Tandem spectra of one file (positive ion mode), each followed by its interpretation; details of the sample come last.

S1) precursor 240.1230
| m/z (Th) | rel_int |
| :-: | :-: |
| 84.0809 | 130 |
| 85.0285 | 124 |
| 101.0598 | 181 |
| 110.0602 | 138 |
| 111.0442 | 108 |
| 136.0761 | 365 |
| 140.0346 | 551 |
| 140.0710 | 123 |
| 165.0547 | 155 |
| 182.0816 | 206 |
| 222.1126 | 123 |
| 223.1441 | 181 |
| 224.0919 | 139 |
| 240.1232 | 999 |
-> Likely formula C12H17NO4 ([M+H]+, ion C12H18NO4+). Confidence 0.94. RT 0.4 min.
Candidates for C12H17NO4 [M+H]+, with the chance of each: CC(CO)NC(Cc1ccc(O)cc1)C(=O)O (0.18); other (0.82)
Peak assignments: 84.0809 = C5H10N+; 85.0285 = C4H5O2+; 101.0598 = C5H9O2+; 110.0602 = C6H8NO+; 111.0442 = C6H7O2+; 136.0761 = C8H10NO+; 140.0346 = C6H6NO3+; 140.0710 = C7H10NO2+; 165.0547 = C9H9O3+; 182.0816 = C9H12NO3+; 222.1126 = C12H16NO3+; 224.0919 = C11H14NO4+; 240.1232 = C12H18NO4+ precursor

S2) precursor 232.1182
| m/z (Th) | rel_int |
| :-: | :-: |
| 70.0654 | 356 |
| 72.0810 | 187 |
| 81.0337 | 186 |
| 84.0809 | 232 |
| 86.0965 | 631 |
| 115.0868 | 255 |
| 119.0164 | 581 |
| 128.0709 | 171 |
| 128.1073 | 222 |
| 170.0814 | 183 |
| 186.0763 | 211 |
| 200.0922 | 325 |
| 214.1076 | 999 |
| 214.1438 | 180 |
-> Likely formula C10H17NO5 ([M+H]+, ion C10H18NO5+). Confidence 0.97. RT 0.4 min.
Peak assignments: 70.0654 = C4H8N+; 72.0810 = C4H10N+; 81.0337 = C5H5O+; 84.0809 = C5H10N+; 86.0965 = C5H12N+; 128.0709 = C6H10NO2+; 128.1073 = C7H14NO+; 170.0814 = C8H12NO3+; 186.0763 = C8H12NO4+; 200.0922 = C9H14NO4+; 214.1076 = C10H16NO4+

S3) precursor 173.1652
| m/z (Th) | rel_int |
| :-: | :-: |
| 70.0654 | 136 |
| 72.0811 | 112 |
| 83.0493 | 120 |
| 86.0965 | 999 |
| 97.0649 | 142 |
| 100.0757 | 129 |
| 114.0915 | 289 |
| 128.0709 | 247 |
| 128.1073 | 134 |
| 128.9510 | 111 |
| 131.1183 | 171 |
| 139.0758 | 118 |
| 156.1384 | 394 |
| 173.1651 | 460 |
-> Likely formula C9H20N2O ([M+H]+, ion C9H21N2O+). Likely class: Carboximidic acids and derivatives. Confidence 0.95. RT 0.5 min.
Peak assignments: 70.0654 = C4H8N+; 72.0811 = C4H10N+; 83.0493 = C5H7O+; 86.0965 = C5H12N+; 100.0757 = C5H10NO+; 114.0915 = C6H12NO+; 128.1073 = C7H14NO+; 131.1183 = C6H15N2O+; 156.1384 = C9H18NO+; 173.1651 = C9H21N2O+ precursor

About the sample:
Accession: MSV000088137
